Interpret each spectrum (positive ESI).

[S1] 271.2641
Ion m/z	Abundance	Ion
55.055	11	C4H7+
57.071	49	C4H9+
69.071	19	C5H9+
71.086	27	C5H11+
73.066	4	C4H9O+
81.071	8	C6H9+
83.086	23	C6H11+
85.102	17	C6H13+
95.086	5	C7H11+
97.066	5	C6H9O+
97.102	12	C7H13+
103.076	35	C5H11O2+
117.091	23	C6H13O2+
121.102	9	C9H13+
131.107	4	C7H15O2+
135.117	5	C10H15+
139.112	4	C9H15O+
271.263	100	C17H35O2+ (precursor)
-> C17H35O2+; most likely C17H34O2 as [M+H]+. No structure assigned. It comes off at 3235 s.
Chance of each structure for C17H34O2 [M+H]+: 0.38 Methyl hexadecanoate, CCCCCCCCCCCCCCCC(=O)OC | 0.62 not listed

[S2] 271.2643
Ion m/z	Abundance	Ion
55.055	9	C4H7+
57.071	47	C4H9+
69.071	19	C5H9+
71.086	30	C5H11+
81.071	9	C6H9+
83.086	17	C6H11+
85.102	15	C6H13+
89.060	4
95.086	8	C7H11+
97.065	4	C6H9O+
97.102	14	C7H13+
103.076	36	C5H11O2+
107.086	4	C8H11+
111.081	4	C7H11O+
117.091	22	C6H13O2+
121.101	7	C9H13+
135.117	7	C10H15+
271.263	100	C17H35O2+ (precursor)
-> C17H35O2+; most likely C17H34O2 as [M+H]+. No structure assigned. It comes off at 3253 s.
Chance of each structure for C17H34O2 [M+H]+: 0.38 Methyl hexadecanoate, CCCCCCCCCCCCCCCC(=O)OC | 0.62 not listed

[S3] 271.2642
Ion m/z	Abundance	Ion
55.055	11	C4H7+
57.071	53	C4H9+
69.071	23	C5H9+
71.086	31	C5H11+
73.066	4	C4H9O+
81.071	6	C6H9+
83.086	19	C6H11+
85.102	16	C6H13+
93.071	5	C7H9+
95.086	9	C7H11+
97.102	16	C7H13+
103.076	29	C5H11O2+
109.102	5	C8H13+
117.092	27	C6H13O2+
125.097	5	C8H13O+
131.107	5	C7H15O2+
135.117	10	C10H15+
271.263	100	C17H35O2+ (precursor)
-> C17H35O2+; most likely C17H34O2 as [M+H]+. No structure assigned. It comes off at 3246 s.
Chance of each structure for C17H34O2 [M+H]+: 0.38 Methyl hexadecanoate, CCCCCCCCCCCCCCCC(=O)OC | 0.62 not listed

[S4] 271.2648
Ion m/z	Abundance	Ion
55.055	12	C4H7+
57.071	50	C4H9+
67.055	4	C5H7+
69.071	21	C5H9+
71.087	30	C5H11+
81.071	8	C6H9+
83.087	18	C6H11+
85.102	14	C6H13+
95.086	11	C7H11+
97.066	4	C6H9O+
97.102	14	C7H13+
103.076	44	C5H11O2+
117.091	22	C6H13O2+
121.101	4	C9H13+
125.096	4	C8H13O+
131.107	5	C7H15O2+
149.133	4	C11H17+
271.264	100	C17H35O2+ (precursor)
-> C17H35O2+; most likely C17H34O2 as [M+H]+. No structure assigned. It comes off at 3269 s.
Chance of each structure for C17H34O2 [M+H]+: 0.38 Methyl hexadecanoate, CCCCCCCCCCCCCCCC(=O)OC | 0.62 not listed

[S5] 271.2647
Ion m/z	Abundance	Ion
55.055	16	C4H7+
57.071	54	C4H9+
59.050	3	C3H7O+
69.071	20	C5H9+
71.087	35	C5H11+
81.071	4	C6H9+
83.086	25	C6H11+
85.102	18	C6H13+
95.086	4	C7H11+
97.066	5	C6H9O+
97.102	14	C7H13+
103.076	40	C5H11O2+
109.102	3	C8H13+
117.092	28	C6H13O2+
131.107	9	C7H15O2+
135.117	8	C10H15+
149.133	4	C11H17+
271.263	100	C17H35O2+ (precursor)
-> C17H35O2+; most likely C17H34O2 as [M+H]+. No structure assigned. Likely class: Fatty Acyls. It comes off at 3266 s.
Chance of each structure for C17H34O2 [M+H]+: 0.38 Methyl hexadecanoate, CCCCCCCCCCCCCCCC(=O)OC | 0.62 not listed

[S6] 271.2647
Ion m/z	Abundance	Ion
55.055	11	C4H7+
57.071	53	C4H9+
69.071	20	C5H9+
71.086	28	C5H11+
81.071	10	C6H9+
83.086	15	C6H11+
85.102	16	C6H13+
93.071	4	C7H9+
95.086	9	C7H11+
97.065	5	C6H9O+
97.102	10	C7H13+
103.076	40	C5H11O2+
117.091	23	C6H13O2+
121.102	5	C9H13+
131.107	8	C7H15O2+
135.117	8	C10H15+
149.133	4	C11H17+
271.263	100	C17H35O2+ (precursor)
-> C17H35O2+; most likely C17H34O2 as [M+H]+. No structure assigned. Likely class: Fatty Acyls. It comes off at 3268 s.
Chance of each structure for C17H34O2 [M+H]+: 0.38 Methyl hexadecanoate, CCCCCCCCCCCCCCCC(=O)OC | 0.62 not listed

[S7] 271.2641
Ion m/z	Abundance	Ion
55.055	14	C4H7+
57.071	51	C4H9+
69.071	22	C5H9+
71.087	30	C5H11+
81.071	9	C6H9+
83.086	22	C6H11+
85.102	20	C6H13+
89.060	4
95.086	6	C7H11+
97.066	4	C6H9O+
97.102	15	C7H13+
103.076	39	C5H11O2+
107.086	4	C8H11+
111.081	5	C7H11O+
117.091	24	C6H13O2+
125.096	5	C8H13O+
131.107	11	C7H15O2+
271.263	100	C17H35O2+ (precursor)
-> C17H35O2+; most likely C17H34O2 as [M+H]+. No structure assigned. It comes off at 3232 s.
Chance of each structure for C17H34O2 [M+H]+: 0.38 Methyl hexadecanoate, CCCCCCCCCCCCCCCC(=O)OC | 0.62 not listed

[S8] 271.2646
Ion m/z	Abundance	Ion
55.055	11	C4H7+
57.071	55	C4H9+
69.071	20	C5H9+
71.087	33	C5H11+
81.071	5	C6H9+
83.086	13	C6H11+
85.102	17	C6H13+
89.061	5
95.086	8	C7H11+
97.102	11	C7H13+
103.076	36	C5H11O2+
109.102	5	C8H13+
117.092	23	C6H13O2+
121.102	4	C9H13+
125.097	4	C8H13O+
131.107	5	C7H15O2+
135.117	7	C10H15+
271.263	100	C17H35O2+ (precursor)
-> C17H35O2+; most likely C17H34O2 as [M+H]+. No structure assigned. It comes off at 3265 s.
Chance of each structure for C17H34O2 [M+H]+: 0.38 Methyl hexadecanoate, CCCCCCCCCCCCCCCC(=O)OC | 0.62 not listed

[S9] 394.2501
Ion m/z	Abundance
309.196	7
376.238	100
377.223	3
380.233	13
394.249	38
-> Unknown. It comes off at 3219 s.

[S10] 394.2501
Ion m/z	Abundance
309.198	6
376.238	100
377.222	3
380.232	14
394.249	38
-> No annotation. It comes off at 3226 s.

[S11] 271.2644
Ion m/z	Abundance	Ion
55.055	11	C4H7+
57.071	56	C4H9+
69.071	24	C5H9+
71.086	33	C5H11+
81.071	5	C6H9+
83.086	19	C6H11+
85.102	13	C6H13+
89.060	4
95.086	8	C7H11+
97.066	4	C6H9O+
97.102	16	C7H13+
103.076	40	C5H11O2+
107.086	5	C8H11+
111.081	4	C7H11O+
117.092	23	C6H13O2+
121.102	4	C9H13+
163.148	4
271.263	100	C17H35O2+ (precursor)
-> C17H35O2+; most likely C17H34O2 as [M+H]+. No structure assigned. Likely class: Fatty Acyls. It comes off at 3256 s.
Chance of each structure for C17H34O2 [M+H]+: 0.38 Methyl hexadecanoate, CCCCCCCCCCCCCCCC(=O)OC | 0.62 not listed

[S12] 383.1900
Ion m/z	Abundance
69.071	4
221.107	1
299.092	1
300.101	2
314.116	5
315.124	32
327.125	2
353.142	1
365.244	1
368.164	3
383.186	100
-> Unassigned. It comes off at 3221 s.

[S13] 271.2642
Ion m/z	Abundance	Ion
55.055	9	C4H7+
57.071	44	C4H9+
69.071	19	C5H9+
71.086	31	C5H11+
73.066	5	C4H9O+
81.071	5	C6H9+
83.086	20	C6H11+
85.102	13	C6H13+
89.061	4
95.086	8	C7H11+
97.066	4	C6H9O+
97.102	12	C7H13+
101.060	3	C5H9O2+
103.076	32	C5H11O2+
109.102	3	C8H13+
117.092	19	C6H13O2+
131.107	10	C7H15O2+
271.263	100	C17H35O2+ (precursor)
-> C17H35O2+; most likely C17H34O2 as [M+H]+. No structure assigned. It comes off at 3231 s.
Chance of each structure for C17H34O2 [M+H]+: 0.38 Methyl hexadecanoate, CCCCCCCCCCCCCCCC(=O)OC | 0.62 not listed

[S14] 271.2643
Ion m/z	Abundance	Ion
55.055	13	C4H7+
57.071	46	C4H9+
59.050	3	C3H7O+
69.071	17	C5H9+
71.086	28	C5H11+
81.071	4	C6H9+
83.087	15	C6H11+
85.102	13	C6H13+
89.060	4
95.086	10	C7H11+
97.102	11	C7H13+
103.076	28	C5H11O2+
111.081	4	C7H11O+
117.092	21	C6H13O2+
121.102	4	C9H13+
131.107	7	C7H15O2+
135.117	4	C10H15+
271.263	100	C17H35O2+ (precursor)
-> C17H35O2+; most likely C17H34O2 as [M+H]+. No structure assigned. Likely class: Fatty Acyls. It comes off at 3250 s.
Chance of each structure for C17H34O2 [M+H]+: 0.38 Methyl hexadecanoate, CCCCCCCCCCCCCCCC(=O)OC | 0.62 not listed

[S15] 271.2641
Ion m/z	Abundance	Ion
55.055	12	C4H7+
57.071	58	C4H9+
69.071	23	C5H9+
71.087	28	C5H11+
81.071	5	C6H9+
83.086	16	C6H11+
85.102	18	C6H13+
89.060	6
95.086	5	C7H11+
97.066	9	C6H9O+
97.102	15	C7H13+
103.076	42	C5H11O2+
107.087	4	C8H11+
109.102	5	C8H13+
117.092	21	C6H13O2+
135.117	5	C10H15+
149.132	5
271.263	100	C17H35O2+ (precursor)
-> C17H35O2+; most likely C17H34O2 as [M+H]+. No structure assigned. It comes off at 3238 s.
Chance of each structure for C17H34O2 [M+H]+: 0.38 Methyl hexadecanoate, CCCCCCCCCCCCCCCC(=O)OC | 0.62 not listed

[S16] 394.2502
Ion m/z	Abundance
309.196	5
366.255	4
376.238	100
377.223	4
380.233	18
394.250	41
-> Unassigned. It comes off at 3230 s.

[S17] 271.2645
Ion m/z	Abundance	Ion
55.055	9	C4H7+
57.071	55	C4H9+
59.050	4	C3H7O+
69.071	23	C5H9+
71.087	29	C5H11+
81.071	5	C6H9+
83.086	20	C6H11+
85.102	13	C6H13+
95.086	11	C7H11+
97.066	5	C6H9O+
97.102	11	C7H13+
103.076	34	C5H11O2+
111.081	4	C7H11O+
117.092	23	C6H13O2+
131.107	4	C7H15O2+
135.117	4	C10H15+
139.112	4	C9H15O+
271.263	100	C17H35O2+ (precursor)
-> C17H35O2+; most likely C17H34O2 as [M+H]+. No structure assigned. It comes off at 3262 s.
Chance of each structure for C17H34O2 [M+H]+: 0.38 Methyl hexadecanoate, CCCCCCCCCCCCCCCC(=O)OC | 0.62 not listed

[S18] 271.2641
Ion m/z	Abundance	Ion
55.055	12	C4H7+
57.071	52	C4H9+
69.071	24	C5H9+
71.087	27	C5H11+
81.071	10	C6H9+
83.087	17	C6H11+
85.102	17	C6H13+
89.060	8
95.086	9	C7H11+
97.065	4	C6H9O+
97.102	14	C7H13+
103.076	34	C5H11O2+
111.081	4	C7H11O+
115.076	3	C6H11O2+
117.092	19	C6H13O2+
131.107	4	C7H15O2+
135.117	4	C10H15+
271.263	100	C17H35O2+ (precursor)
-> C17H35O2+; most likely C17H34O2 as [M+H]+. No structure assigned. Likely class: Fatty Acyls. It comes off at 3239 s.
Chance of each structure for C17H34O2 [M+H]+: 0.38 Methyl hexadecanoate, CCCCCCCCCCCCCCCC(=O)OC | 0.62 not listed

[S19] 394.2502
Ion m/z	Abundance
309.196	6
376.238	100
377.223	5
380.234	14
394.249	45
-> Unknown. It comes off at 3234 s.

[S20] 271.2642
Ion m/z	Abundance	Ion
55.055	9	C4H7+
57.071	47	C4H9+
69.071	20	C5H9+
71.087	31	C5H11+
81.071	10	C6H9+
83.086	18	C6H11+
85.102	18	C6H13+
89.060	4
95.086	9	C7H11+
97.102	13	C7H13+
103.076	38	C5H11O2+
109.102	4	C8H13+
111.117	4	C8H15+
117.092	19	C6H13O2+
121.101	4	C9H13+
131.106	4
135.117	7	C10H15+
271.263	100	C17H35O2+ (precursor)
-> C17H35O2+; most likely C17H34O2 as [M+H]+. No structure assigned. Likely class: Fatty Acyls. It comes off at 3213 s.
Chance of each structure for C17H34O2 [M+H]+: 0.38 Methyl hexadecanoate, CCCCCCCCCCCCCCCC(=O)OC | 0.62 not listed

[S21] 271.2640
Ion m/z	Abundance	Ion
55.055	9	C4H7+
57.071	58	C4H9+
69.071	17	C5H9+
71.086	30	C5H11+
81.071	9	C6H9+
83.086	19	C6H11+
85.102	18	C6H13+
89.060	4
95.086	10	C7H11+
97.065	4	C6H9O+
97.101	15	C7H13+
103.076	37	C5H11O2+
117.091	19	C6H13O2+
121.102	4	C9H13+
125.096	3	C8H13O+
131.107	3	C7H15O2+
135.117	4	C10H15+
271.263	100	C17H35O2+ (precursor)
-> C17H35O2+; most likely C17H34O2 as [M+H]+. No structure assigned. It comes off at 3220 s.
Chance of each structure for C17H34O2 [M+H]+: 0.38 Methyl hexadecanoate, CCCCCCCCCCCCCCCC(=O)OC | 0.62 not listed

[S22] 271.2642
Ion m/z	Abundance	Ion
55.055	10	C4H7+
57.071	47	C4H9+
69.071	26	C5H9+
71.087	29	C5H11+
81.071	9	C6H9+
83.086	21	C6H11+
85.102	16	C6H13+
93.071	5	C7H9+
95.086	9	C7H11+
97.065	5	C6H9O+
97.102	12	C7H13+
103.076	33	C5H11O2+
109.102	4	C8H13+
117.092	17	C6H13O2+
125.097	4	C8H13O+
131.107	5	C7H15O2+
145.122	4	C8H17O2+
271.263	100	C17H35O2+ (precursor)
-> C17H35O2+; most likely C17H34O2 as [M+H]+. No structure assigned. Likely class: Fatty Acyls. It comes off at 3242 s.
Chance of each structure for C17H34O2 [M+H]+: 0.38 Methyl hexadecanoate, CCCCCCCCCCCCCCCC(=O)OC | 0.62 not listed

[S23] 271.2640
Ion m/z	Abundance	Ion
55.055	11	C4H7+
57.071	46	C4H9+
69.071	21	C5H9+
71.087	34	C5H11+
73.066	4	C4H9O+
81.071	5	C6H9+
83.086	15	C6H11+
85.102	19	C6H13+
89.061	4
95.086	11	C7H11+
97.066	5	C6H9O+
97.102	17	C7H13+
103.076	39	C5H11O2+
117.091	24	C6H13O2+
121.102	4	C9H13+
125.096	5	C8H13O+
131.107	8	C7H15O2+
271.263	100	C17H35O2+ (precursor)
-> C17H35O2+; most likely C17H34O2 as [M+H]+. No structure assigned. It comes off at 3227 s.
Chance of each structure for C17H34O2 [M+H]+: 0.38 Methyl hexadecanoate, CCCCCCCCCCCCCCCC(=O)OC | 0.62 not listed

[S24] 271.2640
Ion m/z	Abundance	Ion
55.055	9	C4H7+
57.071	51	C4H9+
59.050	3	C3H7O+
69.071	24	C5H9+
71.087	28	C5H11+
73.066	5	C4H9O+
81.071	4	C6H9+
83.086	20	C6H11+
85.102	18	C6H13+
89.060	4
95.086	5	C7H11+
97.065	5	C6H9O+
97.102	14	C7H13+
103.076	35	C5H11O2+
111.081	4	C7H11O+
117.091	23	C6H13O2+
131.107	5	C7H15O2+
271.263	100	C17H35O2+ (precursor)
-> C17H35O2+; most likely C17H34O2 as [M+H]+. No structure assigned. Likely class: Fatty Acyls. It comes off at 3222 s.
Chance of each structure for C17H34O2 [M+H]+: 0.38 Methyl hexadecanoate, CCCCCCCCCCCCCCCC(=O)OC | 0.62 not listed

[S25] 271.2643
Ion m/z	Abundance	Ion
55.055	13	C4H7+
57.071	57	C4H9+
59.050	4	C3H7O+
69.071	26	C5H9+
71.086	30	C5H11+
81.071	5	C6H9+
83.086	19	C6H11+
85.102	17	C6H13+
89.061	8
95.086	8	C7H11+
97.102	15	C7H13+
103.076	44	C5H11O2+
111.081	4	C7H11O+
117.091	25	C6H13O2+
121.102	4	C9H13+
131.107	5	C7H15O2+
135.117	8	C10H15+
271.263	100	C17H35O2+ (precursor)
-> C17H35O2+; most likely C17H34O2 as [M+H]+. No structure assigned. It comes off at 3212 s.
Chance of each structure for C17H34O2 [M+H]+: 0.38 Methyl hexadecanoate, CCCCCCCCCCCCCCCC(=O)OC | 0.62 not listed

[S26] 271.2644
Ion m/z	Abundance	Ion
55.055	10	C4H7+
57.071	50	C4H9+
69.071	21	C5H9+
71.086	24	C5H11+
73.066	5	C4H9O+
81.071	7	C6H9+
83.087	17	C6H11+
85.102	14	C6H13+
89.060	4
95.086	3	C7H11+
97.065	4	C6H9O+
97.102	16	C7H13+
103.076	37	C5H11O2+
117.091	20	C6H13O2+
125.097	3	C8H13O+
131.107	5	C7H15O2+
135.118	3	C10H15+
271.263	100	C17H35O2+ (precursor)
-> C17H35O2+; most likely C17H34O2 as [M+H]+. No structure assigned. It comes off at 3257 s.
Chance of each structure for C17H34O2 [M+H]+: 0.38 Methyl hexadecanoate, CCCCCCCCCCCCCCCC(=O)OC | 0.62 not listed

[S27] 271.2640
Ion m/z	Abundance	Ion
55.055	8	C4H7+
57.071	50	C4H9+
59.050	4	C3H7O+
69.071	23	C5H9+
71.086	27	C5H11+
73.066	4	C4H9O+
81.071	4	C6H9+
83.086	20	C6H11+
85.102	13	C6H13+
89.060	4
95.086	4	C7H11+
97.102	13	C7H13+
103.076	34	C5H11O2+
111.081	4	C7H11O+
117.091	19	C6H13O2+
131.107	4	C7H15O2+
135.117	4	C10H15+
271.263	100	C17H35O2+ (precursor)
-> C17H35O2+; most likely C17H34O2 as [M+H]+. No structure assigned. It comes off at 3226 s.
Chance of each structure for C17H34O2 [M+H]+: 0.38 Methyl hexadecanoate, CCCCCCCCCCCCCCCC(=O)OC | 0.62 not listed

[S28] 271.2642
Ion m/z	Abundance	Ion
55.055	14	C4H7+
57.071	50	C4H9+
69.071	21	C5H9+
71.087	31	C5H11+
73.065	3	C4H9O+
81.071	9	C6H9+
83.087	20	C6H11+
85.102	23	C6H13+
93.071	3	C7H9+
95.086	5	C7H11+
97.066	4	C6H9O+
97.102	14	C7H13+
103.076	36	C5H11O2+
117.092	23	C6H13O2+
121.102	5	C9H13+
131.107	4	C7H15O2+
135.117	8	C10H15+
271.263	100	C17H35O2+ (precursor)
-> C17H35O2+; most likely C17H34O2 as [M+H]+. No structure assigned. It comes off at 3245 s.
Chance of each structure for C17H34O2 [M+H]+: 0.38 Methyl hexadecanoate, CCCCCCCCCCCCCCCC(=O)OC | 0.62 not listed

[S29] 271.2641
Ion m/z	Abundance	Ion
55.055	13	C4H7+
57.071	50	C4H9+
69.071	24	C5H9+
71.086	28	C5H11+
73.066	4	C4H9O+
83.086	21	C6H11+
85.102	13	C6H13+
89.060	9
95.086	10	C7H11+
97.066	4	C6H9O+
97.102	13	C7H13+
103.076	40	C5H11O2+
109.102	4	C8H13+
117.092	20	C6H13O2+
125.096	5	C8H13O+
131.107	8	C7H15O2+
135.117	4	C10H15+
271.263	100	C17H35O2+ (precursor)
-> C17H35O2+; most likely C17H34O2 as [M+H]+. No structure assigned. It comes off at 3230 s.
Chance of each structure for C17H34O2 [M+H]+: 0.38 Methyl hexadecanoate, CCCCCCCCCCCCCCCC(=O)OC | 0.62 not listed

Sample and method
Organism: Streptomyces coelicolor
Instrument: Diones UltiMate 3000
Preparation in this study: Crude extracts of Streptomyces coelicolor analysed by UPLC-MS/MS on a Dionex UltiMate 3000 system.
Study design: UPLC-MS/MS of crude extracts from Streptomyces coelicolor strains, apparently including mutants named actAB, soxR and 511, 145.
Dataset: Streptomyces data August 2019
Tags: Streptomyces
